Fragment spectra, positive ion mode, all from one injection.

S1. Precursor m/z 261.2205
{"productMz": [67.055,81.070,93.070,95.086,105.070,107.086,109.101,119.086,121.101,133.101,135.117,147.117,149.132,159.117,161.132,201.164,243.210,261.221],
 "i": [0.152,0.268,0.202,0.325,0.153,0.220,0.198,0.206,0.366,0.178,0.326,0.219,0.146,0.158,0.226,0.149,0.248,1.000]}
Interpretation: Ion formula C18H29O+; adduct and structure open. (p = 1.00). RT 11.7 min.
Assigned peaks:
m/z 67.055 C5H7+
m/z 81.070 C6H9+
m/z 93.070 C7H9+
m/z 95.086 C7H11+
m/z 105.070 C8H9+
m/z 107.086 C8H11+
m/z 109.101 C8H13+
m/z 119.086 C9H11+
m/z 121.101 C9H13+
m/z 133.101 C10H13+
m/z 135.117 C10H15+
m/z 147.117 C11H15+
m/z 149.132 C11H17+
m/z 159.117 C12H15+
m/z 161.132 C12H17+
m/z 201.164 C15H21+ (loss of C3H8O)
m/z 243.210 C18H27+ (loss of H2O)
m/z 261.221 precursor

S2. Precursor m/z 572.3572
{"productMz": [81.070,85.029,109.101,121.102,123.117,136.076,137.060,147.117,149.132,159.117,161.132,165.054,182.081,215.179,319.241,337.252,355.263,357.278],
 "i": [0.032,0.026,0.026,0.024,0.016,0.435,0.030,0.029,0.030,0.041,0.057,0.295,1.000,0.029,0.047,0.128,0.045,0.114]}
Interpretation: C33H50NO7+; most likely C33H49NO7 as [M+H]+. No structure assigned. (p = 0.96). RT 11.7 min.
Assigned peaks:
m/z 136.076 C8H10NO+
m/z 159.117 C12H15+
m/z 161.132 C12H17+
m/z 165.054 C9H9O3+
m/z 182.081 C9H12NO3+
m/z 319.241 C24H31+
m/z 337.252 C24H33O+
m/z 355.263 C24H35O2+
m/z 357.278 C24H37O2+

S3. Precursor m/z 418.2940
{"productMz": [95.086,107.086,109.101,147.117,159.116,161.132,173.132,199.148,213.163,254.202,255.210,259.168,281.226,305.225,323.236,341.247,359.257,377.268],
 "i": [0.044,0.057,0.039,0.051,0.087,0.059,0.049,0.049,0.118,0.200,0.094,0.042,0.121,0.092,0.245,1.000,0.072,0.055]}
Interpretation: Ion formula C25H40NO4+; adduct and structure open. Likely class: Steroids and steroid derivatives. (p = 0.94). RT 11.8 min.
Assigned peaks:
m/z 95.086 C7H11+
m/z 107.086 C8H11+
m/z 147.117 C11H15+
m/z 159.116 C12H15+
m/z 161.132 C12H17+
m/z 173.132 C13H17+
m/z 199.148 C15H19+
m/z 213.163 C16H21+
m/z 254.202 C19H26+•
m/z 255.210 C19H27+
m/z 259.168 C17H23O2+
m/z 281.226 C21H29+
m/z 305.225 C23H29+
m/z 323.236 C23H31O+ (loss of C2H9NO3)
m/z 341.247 C23H33O2+ (loss of C2H7NO2)
m/z 359.257 C23H35O3+ (loss of C2H5NO)
m/z 377.268 C23H37O4+ (loss of C2H3N)

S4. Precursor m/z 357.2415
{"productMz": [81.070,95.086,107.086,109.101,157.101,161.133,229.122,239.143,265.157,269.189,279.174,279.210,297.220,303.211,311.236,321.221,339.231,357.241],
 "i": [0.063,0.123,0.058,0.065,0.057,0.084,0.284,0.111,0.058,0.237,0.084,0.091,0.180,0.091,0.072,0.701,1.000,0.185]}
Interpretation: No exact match. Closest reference: 12-Ketolithocholic acid, CC(CCC(=O)O)C1CCC2C3CCC4CC(O)CCC4(C)C3CC(=O)C12C ([M+H-H2O]+ 373.2737), shifted by -16.0313 (-CH4). Ion formula C23H33O3+. The link is tentative. RT 11.8 min.
Assigned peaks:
m/z 81.070 C6H9+
m/z 95.086 C7H11+
m/z 107.086 C8H11+
m/z 109.101 C8H13+
m/z 157.101 C12H13+
m/z 161.133 C12H17+
m/z 239.143 C17H19O+
m/z 269.189 C19H25O+ (loss of C4H8O2)
m/z 279.210 C21H27+ (loss of C2H6O3)
m/z 303.211 C23H27+ (loss of 3 H2O)
m/z 311.236 C22H31O+ (loss of CH2O2)
m/z 321.221 C23H29O+ (loss of 2 H2O)
m/z 339.231 C23H31O2+ (loss of H2O)
m/z 357.241 precursor

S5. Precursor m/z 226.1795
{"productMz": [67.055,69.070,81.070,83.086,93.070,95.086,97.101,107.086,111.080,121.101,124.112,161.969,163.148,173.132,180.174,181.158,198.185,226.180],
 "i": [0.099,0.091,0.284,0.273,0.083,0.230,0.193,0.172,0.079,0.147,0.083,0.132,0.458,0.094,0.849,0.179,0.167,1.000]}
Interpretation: Ion formula C13H24NO2+; adduct and structure open. (p = 1.00). RT 11.7 min.
Assigned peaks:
m/z 67.055 C5H7+
m/z 69.070 C5H9+
m/z 81.070 C6H9+
m/z 83.086 C6H11+
m/z 93.070 C7H9+
m/z 95.086 C7H11+
m/z 97.101 C7H13+
m/z 107.086 C8H11+
m/z 111.080 C7H11O+
m/z 121.101 C9H13+
m/z 124.112 C8H14N+
m/z 163.148 C12H19+ (loss of CH5NO2)
m/z 173.132 C13H17+ (loss of 2 H2O + NH3)
m/z 180.174 C12H22N+ (loss of CH2O2)
m/z 181.158 C12H21O+ (loss of CH3NO)
m/z 198.185 C12H24NO+ (loss of CO)
m/z 226.180 precursor

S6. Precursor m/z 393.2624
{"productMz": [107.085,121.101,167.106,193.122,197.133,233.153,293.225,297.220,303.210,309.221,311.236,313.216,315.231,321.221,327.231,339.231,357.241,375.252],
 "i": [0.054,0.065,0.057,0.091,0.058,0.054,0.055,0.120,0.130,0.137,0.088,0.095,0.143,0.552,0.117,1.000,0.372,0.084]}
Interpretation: C23H37O5+; most likely C23H36O5 as [M+H]+. No structure assigned. Likely class: Steroids and steroid derivatives. (p = 0.76). RT 11.8 min.
Assigned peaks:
m/z 107.085 C8H11+
m/z 121.101 C9H13+
m/z 167.106 C10H15O2+
m/z 193.122 C12H17O2+
m/z 197.133 C15H17+
m/z 233.153 C15H21O2+
m/z 303.210 C23H27+ (loss of H10O5)
m/z 309.221 C22H29O+ (loss of CH8O4)
m/z 313.216 C21H29O2+ (loss of C2H8O3)
m/z 315.231 C21H31O2+ (loss of C2H6O3)
m/z 321.221 C23H29O+ (loss of H8O4)
m/z 327.231 C22H31O2+ (loss of CH6O3)
m/z 339.231 C23H31O2+ (loss of 3 H2O)
m/z 357.241 C23H33O3+ (loss of 2 H2O)
m/z 375.252 C23H35O4+ (loss of H2O)

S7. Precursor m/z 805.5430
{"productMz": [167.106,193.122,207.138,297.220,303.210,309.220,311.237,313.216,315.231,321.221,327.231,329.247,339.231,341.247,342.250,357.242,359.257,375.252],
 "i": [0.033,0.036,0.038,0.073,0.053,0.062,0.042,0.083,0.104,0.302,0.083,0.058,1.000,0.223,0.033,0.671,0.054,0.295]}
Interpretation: Unassigned. RT 11.8 min.

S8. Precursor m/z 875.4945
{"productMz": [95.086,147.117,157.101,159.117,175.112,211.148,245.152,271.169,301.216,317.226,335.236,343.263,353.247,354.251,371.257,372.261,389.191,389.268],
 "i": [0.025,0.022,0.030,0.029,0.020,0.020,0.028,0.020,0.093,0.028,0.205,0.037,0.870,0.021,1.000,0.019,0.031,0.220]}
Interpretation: Unknown. RT 11.7 min.

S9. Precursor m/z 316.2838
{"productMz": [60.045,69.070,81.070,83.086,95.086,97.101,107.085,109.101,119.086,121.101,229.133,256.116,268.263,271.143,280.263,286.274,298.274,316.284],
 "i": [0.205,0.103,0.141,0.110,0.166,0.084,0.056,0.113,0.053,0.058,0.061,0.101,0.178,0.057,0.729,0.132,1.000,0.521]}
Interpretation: C18H38NO3+; most likely C18H37NO3 as [M+H]+. No structure assigned. (p = 0.96). RT 11.7 min.
Assigned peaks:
m/z 60.045 C2H6NO+
m/z 69.070 C5H9+
m/z 81.070 C6H9+
m/z 83.086 C6H11+
m/z 95.086 C7H11+
m/z 97.101 C7H13+
m/z 107.085 C8H11+
m/z 109.101 C8H13+
m/z 119.086 C9H11+
m/z 121.101 C9H13+
m/z 268.263 C17H34NO+ (loss of CH4O2)
m/z 280.263 C18H34NO+ (loss of 2 H2O)
m/z 286.274 C17H36NO2+ (loss of CH2O)
m/z 298.274 C18H36NO2+ (loss of H2O)
m/z 316.284 precursor

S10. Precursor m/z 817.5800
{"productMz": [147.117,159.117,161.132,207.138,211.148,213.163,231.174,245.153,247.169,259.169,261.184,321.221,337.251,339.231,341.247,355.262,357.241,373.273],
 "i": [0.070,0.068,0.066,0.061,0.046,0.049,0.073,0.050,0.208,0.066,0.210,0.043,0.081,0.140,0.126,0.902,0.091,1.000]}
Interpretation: Ion formula C48H81O10+; adduct and structure open. Likely class: Steroids and steroid derivatives. (p = 1.00). RT 11.8 min.
Assigned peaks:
m/z 147.117 C11H15+
m/z 159.117 C12H15+
m/z 161.132 C12H17+
m/z 207.138 C13H19O2+
m/z 211.148 C16H19+
m/z 213.163 C16H21+
m/z 231.174 C16H23O+
m/z 245.153 C16H21O2+
m/z 247.169 C16H23O2+
m/z 259.169 C17H23O2+
m/z 261.184 C17H25O2+
m/z 321.221 C23H29O+
m/z 339.231 C23H31O2+
m/z 341.247 C23H33O2+
m/z 355.262 C24H35O2+
m/z 357.241 C23H33O3+
m/z 373.273 C24H37O3+
Possible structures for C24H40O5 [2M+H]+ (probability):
0.30 cholic acid, CC(CCC(=O)O)C1CCC2C3C(O)CC4CC(O)CCC4(C)C3CC(O)C12C
0.70 something else

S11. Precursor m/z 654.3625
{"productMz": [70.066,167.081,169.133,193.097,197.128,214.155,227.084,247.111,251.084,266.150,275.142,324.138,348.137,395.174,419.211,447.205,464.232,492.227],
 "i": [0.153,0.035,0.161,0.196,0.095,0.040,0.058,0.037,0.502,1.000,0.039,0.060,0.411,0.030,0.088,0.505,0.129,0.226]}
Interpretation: Unknown. RT 11.7 min.

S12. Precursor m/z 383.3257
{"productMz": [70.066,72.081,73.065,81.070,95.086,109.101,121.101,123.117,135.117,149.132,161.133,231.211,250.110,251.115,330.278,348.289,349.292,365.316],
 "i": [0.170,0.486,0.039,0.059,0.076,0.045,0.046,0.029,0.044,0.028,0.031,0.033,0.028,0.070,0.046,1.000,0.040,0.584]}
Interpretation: C22H43N2O3+; most likely C22H42N2O3 as [M+H]+. No structure assigned. (p = 0.95). RT 11.7 min.
Assigned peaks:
m/z 70.066 C4H8N+
m/z 72.081 C4H10N+
m/z 81.070 C6H9+
m/z 95.086 C7H11+
m/z 109.101 C8H13+
m/z 121.101 C9H13+
m/z 135.117 C10H15+
m/z 330.278 C22H36NO+ (loss of 2 H2O + NH3)
m/z 348.289 C22H38NO2+ (loss of H2O + NH3)
m/z 365.316 C22H41N2O2+ (loss of H2O)

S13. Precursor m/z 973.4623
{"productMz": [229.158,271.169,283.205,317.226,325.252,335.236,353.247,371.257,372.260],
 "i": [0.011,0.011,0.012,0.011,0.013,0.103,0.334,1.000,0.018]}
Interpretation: No annotation. RT 11.7 min.

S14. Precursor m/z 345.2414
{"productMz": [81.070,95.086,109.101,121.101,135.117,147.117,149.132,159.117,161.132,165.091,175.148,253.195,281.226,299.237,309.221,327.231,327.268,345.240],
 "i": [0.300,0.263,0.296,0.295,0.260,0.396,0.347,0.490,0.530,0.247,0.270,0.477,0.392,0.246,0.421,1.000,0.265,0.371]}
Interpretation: Ion formula C22H33O3+; adduct and structure open. (p = 1.00). RT 11.7 min.
Assigned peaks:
m/z 81.070 C6H9+
m/z 95.086 C7H11+
m/z 109.101 C8H13+
m/z 121.101 C9H13+
m/z 135.117 C10H15+
m/z 147.117 C11H15+
m/z 149.132 C11H17+
m/z 159.117 C12H15+
m/z 161.132 C12H17+
m/z 165.091 C10H13O2+
m/z 175.148 C13H19+
m/z 253.195 C19H25+ (loss of C3H8O3)
m/z 281.226 C21H29+ (loss of CH2O2 + H2O)
m/z 299.237 C21H31O+ (loss of CH2O2)
m/z 309.221 C22H29O+ (loss of 2 H2O)
m/z 327.231 C22H31O2+ (loss of H2O)
m/z 345.240 precursor
Possible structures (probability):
0.17 Dinorhyocholic acid, CC(C(=O)O)C1CCC2C3C(O)C(O)C4CC(O)CCC4(C)C3CCC12C as [M+H-2H2O]+
0.09 CC1C(=O)OC2CC3C4CCC5CC6OC6CC5(C)C4CCC3(C)C21 as [M+H]+
0.07 CC1C(=O)OC2CC3C4CCC5CC(O)C(O)CC5(C)C4CCC3(C)C21 as [M+H-H2O]+
0.04 CC(C(=O)O)C1CCC2C3CC(=O)C45CC4CCC5(C)C3CCC12C as [M+H]+
0.04 CC1C(=O)OC2CC3C4CCC5CC(=O)CCC5(C)C4CCC3(C)C21 as [M+H]+
0.59 something else

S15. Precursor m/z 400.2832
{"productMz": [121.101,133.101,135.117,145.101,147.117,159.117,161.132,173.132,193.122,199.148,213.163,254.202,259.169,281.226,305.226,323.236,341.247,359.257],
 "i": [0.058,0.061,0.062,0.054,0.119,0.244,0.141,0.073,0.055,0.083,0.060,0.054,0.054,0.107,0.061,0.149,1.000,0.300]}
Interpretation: Tentative composition C25H38NO3+. (p = 0.53). RT 11.8 min.
Assigned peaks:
m/z 121.101 C9H13+
m/z 133.101 C10H13+
m/z 135.117 C10H15+
m/z 145.101 C11H13+
m/z 147.117 C11H15+
m/z 159.117 C12H15+
m/z 161.132 C12H17+
m/z 173.132 C13H17+
m/z 193.122 C12H17O2+
m/z 199.148 C15H19+
m/z 213.163 C16H21+
m/z 259.169 C17H23O2+
m/z 281.226 C21H29+
m/z 305.226 C23H29+ (loss of C2H9NO3)
m/z 323.236 C23H31O+ (loss of C2H7NO2)
m/z 341.247 C23H33O2+ (loss of C2H5NO)
m/z 359.257 C23H35O3+ (loss of C2H3N)

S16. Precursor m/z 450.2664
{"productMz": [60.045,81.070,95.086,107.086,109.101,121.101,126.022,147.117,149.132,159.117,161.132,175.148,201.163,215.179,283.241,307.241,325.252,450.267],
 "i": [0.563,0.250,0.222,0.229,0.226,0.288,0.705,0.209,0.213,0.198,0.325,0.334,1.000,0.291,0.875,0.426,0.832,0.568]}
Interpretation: Ion formula C25H40NO4S+; adduct and structure open. Likely class: Steroids and steroid derivatives. (p = 0.99). RT 11.7 min.
Assigned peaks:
m/z 60.045 C2H6NO+
m/z 81.070 C6H9+
m/z 95.086 C7H11+
m/z 107.086 C8H11+
m/z 109.101 C8H13+
m/z 121.101 C9H13+
m/z 126.022 C2H8NO3S+
m/z 147.117 C11H15+
m/z 149.132 C11H17+
m/z 159.117 C12H15+
m/z 161.132 C12H17+
m/z 175.148 C13H19+
m/z 201.163 C15H21+
m/z 215.179 C16H23+
m/z 283.241 C21H31+
m/z 307.241 C23H31+
m/z 325.252 C23H33O+
m/z 450.267 precursor

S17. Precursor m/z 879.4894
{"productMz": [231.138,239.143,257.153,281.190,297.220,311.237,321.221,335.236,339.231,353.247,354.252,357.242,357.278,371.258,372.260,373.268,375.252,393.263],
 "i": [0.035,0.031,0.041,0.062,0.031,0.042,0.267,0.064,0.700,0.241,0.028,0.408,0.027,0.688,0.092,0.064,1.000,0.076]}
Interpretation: No annotation. RT 11.7 min.

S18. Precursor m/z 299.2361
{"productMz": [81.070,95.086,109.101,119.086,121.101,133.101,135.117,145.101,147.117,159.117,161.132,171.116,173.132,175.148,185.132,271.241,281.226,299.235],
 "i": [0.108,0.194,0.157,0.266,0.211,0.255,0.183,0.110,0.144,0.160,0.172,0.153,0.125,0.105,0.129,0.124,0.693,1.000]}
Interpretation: Ion formula C21H31O+; adduct and structure open. Likely class: Steroids and steroid derivatives. (p = 1.00) Possibly an in-source product of S14. RT 11.8 min.
Assigned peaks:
m/z 81.070 C6H9+
m/z 95.086 C7H11+
m/z 109.101 C8H13+
m/z 119.086 C9H11+
m/z 121.101 C9H13+
m/z 133.101 C10H13+
m/z 135.117 C10H15+
m/z 145.101 C11H13+
m/z 147.117 C11H15+
m/z 159.117 C12H15+
m/z 161.132 C12H17+
m/z 171.116 C13H15+
m/z 173.132 C13H17+
m/z 175.148 C13H19+
m/z 185.132 C14H17+
m/z 281.226 C21H29+ (loss of H2O)
m/z 299.235 precursor

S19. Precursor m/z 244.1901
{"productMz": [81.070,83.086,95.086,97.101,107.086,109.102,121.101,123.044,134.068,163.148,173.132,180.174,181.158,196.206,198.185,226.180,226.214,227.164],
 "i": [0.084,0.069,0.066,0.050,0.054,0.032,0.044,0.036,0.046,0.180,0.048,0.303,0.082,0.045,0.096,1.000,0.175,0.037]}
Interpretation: C13H26NO3+; most likely C13H25NO3 as [M+H]+. No structure assigned. (p = 0.97). RT 11.7 min.
Assigned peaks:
m/z 81.070 C6H9+
m/z 83.086 C6H11+
m/z 95.086 C7H11+
m/z 97.101 C7H13+
m/z 107.086 C8H11+
m/z 121.101 C9H13+
m/z 163.148 C12H19+ (loss of CH7NO3)
m/z 173.132 C13H17+ (loss of H9NO3)
m/z 180.174 C12H22N+ (loss of CH2O2 + H2O)
m/z 181.158 C12H21O+ (loss of CH5NO2)
m/z 198.185 C12H24NO+ (loss of CH2O2)
m/z 226.180 C13H24NO2+ (loss of H2O)
Possible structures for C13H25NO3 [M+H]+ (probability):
0.21 13-amino-13-oxotridecanoic acid, NC(=O)CCCCCCCCCCCC(=O)O (in silico)
0.79 something else

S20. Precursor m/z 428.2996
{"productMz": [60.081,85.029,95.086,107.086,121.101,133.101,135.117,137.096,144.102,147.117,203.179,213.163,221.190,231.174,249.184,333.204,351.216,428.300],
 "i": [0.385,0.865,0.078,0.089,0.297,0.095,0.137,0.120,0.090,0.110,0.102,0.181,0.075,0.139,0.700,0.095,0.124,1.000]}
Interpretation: acylcarnitine; CAR 16:2;O2; C23H41NO6; [M+H]+. RT 11.8 min.
Assigned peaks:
m/z 60.081 C3H10N+
m/z 85.029 C4H5O2+
m/z 95.086 C7H11+
m/z 107.086 C8H11+
m/z 121.101 C9H13+
m/z 133.101 C10H13+
m/z 135.117 C10H15+
m/z 137.096 C9H13O+
m/z 144.102 C7H14NO2+
m/z 147.117 C11H15+
m/z 203.179 C15H23+
m/z 213.163 C16H21+
m/z 221.190 C15H25O+
m/z 231.174 C16H23O+
m/z 249.184 C16H25O2+
m/z 351.216 C20H31O5+ (loss of C3H11NO)
m/z 428.300 precursor

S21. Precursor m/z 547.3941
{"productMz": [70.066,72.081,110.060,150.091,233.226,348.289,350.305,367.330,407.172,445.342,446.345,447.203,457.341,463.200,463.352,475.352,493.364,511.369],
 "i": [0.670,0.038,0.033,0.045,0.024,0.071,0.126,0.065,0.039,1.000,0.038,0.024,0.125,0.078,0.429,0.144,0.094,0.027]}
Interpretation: Unassigned. RT 11.8 min.

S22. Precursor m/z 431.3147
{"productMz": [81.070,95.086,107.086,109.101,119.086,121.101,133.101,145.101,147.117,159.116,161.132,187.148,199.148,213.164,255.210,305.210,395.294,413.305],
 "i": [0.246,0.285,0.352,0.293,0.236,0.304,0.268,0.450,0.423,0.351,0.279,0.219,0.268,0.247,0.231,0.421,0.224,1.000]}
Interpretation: Ion formula C27H43O4+; adduct and structure open. (p = 1.00). RT 11.7 min.
Assigned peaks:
m/z 81.070 C6H9+
m/z 95.086 C7H11+
m/z 107.086 C8H11+
m/z 109.101 C8H13+
m/z 119.086 C9H11+
m/z 121.101 C9H13+
m/z 133.101 C10H13+
m/z 145.101 C11H13+
m/z 147.117 C11H15+
m/z 159.116 C12H15+
m/z 161.132 C12H17+
m/z 187.148 C14H19+
m/z 199.148 C15H19+
m/z 213.164 C16H21+
m/z 255.210 C19H27+
m/z 395.294 C27H39O2+ (loss of 2 H2O)
m/z 413.305 C27H41O3+ (loss of H2O)

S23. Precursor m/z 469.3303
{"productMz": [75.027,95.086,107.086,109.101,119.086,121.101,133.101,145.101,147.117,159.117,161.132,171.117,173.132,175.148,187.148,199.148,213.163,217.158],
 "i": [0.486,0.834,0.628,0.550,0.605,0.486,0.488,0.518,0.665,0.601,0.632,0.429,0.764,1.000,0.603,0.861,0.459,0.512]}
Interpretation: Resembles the [M+H]+ spectrum of a known compound (C=C(C)C1CCC2(C(=O)O)CCC3(C)C(CCC4C5(C)CCC(=O)C(C)(C)C5C(O)CC43C)C12, m/z 471.3469); the precursor differs by -H2. Formula C30H44O4, [M+H]+. Suggests two fewer hydrogens (one more ring or double bond). The scaffold is a hypothesis. RT 11.7 min.
Assigned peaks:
m/z 95.086 C7H11+
m/z 107.086 C8H11+
m/z 109.101 C8H13+
m/z 119.086 C9H11+
m/z 121.101 C9H13+
m/z 133.101 C10H13+
m/z 145.101 C11H13+
m/z 147.117 C11H15+
m/z 159.117 C12H15+
m/z 161.132 C12H17+
m/z 171.117 C13H15+
m/z 173.132 C13H17+
m/z 175.148 C13H19+
m/z 187.148 C14H19+
m/z 199.148 C15H19+
m/z 213.163 C16H21+
m/z 217.158 C15H21O+

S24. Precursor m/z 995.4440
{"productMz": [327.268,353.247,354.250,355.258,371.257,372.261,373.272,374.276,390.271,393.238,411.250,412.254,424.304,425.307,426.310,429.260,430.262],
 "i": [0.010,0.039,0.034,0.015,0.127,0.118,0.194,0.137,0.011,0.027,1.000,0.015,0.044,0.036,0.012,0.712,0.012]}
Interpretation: Unassigned. RT 11.7 min.

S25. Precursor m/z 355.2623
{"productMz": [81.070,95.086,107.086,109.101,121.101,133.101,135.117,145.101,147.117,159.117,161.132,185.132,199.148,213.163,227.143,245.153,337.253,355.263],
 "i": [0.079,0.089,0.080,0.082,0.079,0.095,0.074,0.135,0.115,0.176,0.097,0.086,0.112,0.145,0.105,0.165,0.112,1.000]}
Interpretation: Ion formula C24H35O2+; adduct and structure open. Likely class: Steroids and steroid derivatives. May be an in-source fragment. (p = 1.00). RT 11.8 min.
Assigned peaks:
m/z 81.070 C6H9+
m/z 95.086 C7H11+
m/z 107.086 C8H11+
m/z 109.101 C8H13+
m/z 121.101 C9H13+
m/z 133.101 C10H13+
m/z 135.117 C10H15+
m/z 145.101 C11H13+
m/z 147.117 C11H15+
m/z 159.117 C12H15+
m/z 161.132 C12H17+
m/z 185.132 C14H17+
m/z 199.148 C15H19+
m/z 213.163 C16H21+
m/z 227.143 C16H19O+
m/z 245.153 C16H21O2+
m/z 337.253 C24H33O+ (loss of H2O)
m/z 355.263 precursor

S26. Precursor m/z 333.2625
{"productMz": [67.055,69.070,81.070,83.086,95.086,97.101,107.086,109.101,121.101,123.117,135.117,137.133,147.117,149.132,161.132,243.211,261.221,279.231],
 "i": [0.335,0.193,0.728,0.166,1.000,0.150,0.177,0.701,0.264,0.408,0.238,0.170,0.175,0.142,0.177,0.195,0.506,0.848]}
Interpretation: C18H37O5+; most likely C18H36O5 as [M+H]+. No structure assigned. (p = 0.96). RT 11.7 min.
Assigned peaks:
m/z 67.055 C5H7+
m/z 69.070 C5H9+
m/z 81.070 C6H9+
m/z 83.086 C6H11+
m/z 95.086 C7H11+
m/z 97.101 C7H13+
m/z 107.086 C8H11+
m/z 109.101 C8H13+
m/z 121.101 C9H13+
m/z 123.117 C9H15+
m/z 135.117 C10H15+
m/z 137.133 C10H17+
m/z 147.117 C11H15+
m/z 149.132 C11H17+
m/z 161.132 C12H17+
m/z 243.211 C18H27+ (loss of H10O5)
m/z 261.221 C18H29O+ (loss of H8O4)
m/z 279.231 C18H31O2+ (loss of 3 H2O)
Possible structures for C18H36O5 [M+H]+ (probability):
0.05 CCCCCC(O)C(O)CC(O)CCCCCCCCC(=O)O (in silico)
0.04 9,10,13-trihydroxystearic acid, CCCCCC(O)CCC(O)C(O)CCCCCCCC(=O)O
0.03 9,12,13-trihydroxyoctadecanoic acid, CCCCCC(O)C(O)CCC(O)CCCCCCCC(=O)O (in silico)
0.88 something else

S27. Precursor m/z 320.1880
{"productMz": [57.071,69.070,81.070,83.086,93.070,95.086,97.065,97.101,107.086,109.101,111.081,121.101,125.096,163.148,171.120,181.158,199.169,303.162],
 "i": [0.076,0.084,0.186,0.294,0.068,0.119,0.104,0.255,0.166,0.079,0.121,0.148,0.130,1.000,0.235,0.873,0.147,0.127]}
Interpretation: Ion formula C15H30NO4S+; adduct and structure open. Likely class: Carboxylic acids and derivatives. (p = 1.00). RT 11.8 min.
Assigned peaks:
m/z 57.071 C4H9+
m/z 69.070 C5H9+
m/z 81.070 C6H9+
m/z 83.086 C6H11+
m/z 93.070 C7H9+
m/z 95.086 C7H11+
m/z 97.065 C6H9O+
m/z 97.101 C7H13+
m/z 107.086 C8H11+
m/z 109.101 C8H13+
m/z 111.081 C7H11O+
m/z 121.101 C9H13+
m/z 125.096 C8H13O+
m/z 163.148 C12H19+
m/z 171.120 C10H19S+
m/z 181.158 C12H21O+
m/z 199.169 C12H23O2+
m/z 303.162 C15H27O4S+ (loss of NH3)

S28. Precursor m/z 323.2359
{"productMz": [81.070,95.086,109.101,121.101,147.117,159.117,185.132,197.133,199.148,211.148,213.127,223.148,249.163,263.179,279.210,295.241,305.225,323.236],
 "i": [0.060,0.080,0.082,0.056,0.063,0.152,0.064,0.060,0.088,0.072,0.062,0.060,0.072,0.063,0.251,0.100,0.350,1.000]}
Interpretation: Tentative composition C23H31O+. (p = 0.88). RT 11.8 min.
Assigned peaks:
m/z 81.070 C6H9+
m/z 95.086 C7H11+
m/z 109.101 C8H13+
m/z 121.101 C9H13+
m/z 147.117 C11H15+
m/z 159.117 C12H15+
m/z 185.132 C14H17+
m/z 197.133 C15H17+
m/z 199.148 C15H19+
m/z 211.148 C16H19+
m/z 213.127 C15H17O+
m/z 223.148 C17H19+
m/z 249.163 C19H21+ (loss of C4H10O)
m/z 263.179 C20H23+ (loss of C3H8O)
m/z 279.210 C21H27+ (loss of C2H4O)
m/z 295.241 C22H31+ (loss of CO)
m/z 305.225 C23H29+ (loss of H2O)
m/z 323.236 precursor

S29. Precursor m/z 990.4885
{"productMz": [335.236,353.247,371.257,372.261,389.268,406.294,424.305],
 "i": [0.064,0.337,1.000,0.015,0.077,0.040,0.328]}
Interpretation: Unassigned. RT 11.7 min.

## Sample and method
Organism: Mus musculus
Treatment: high-fat diet
Title: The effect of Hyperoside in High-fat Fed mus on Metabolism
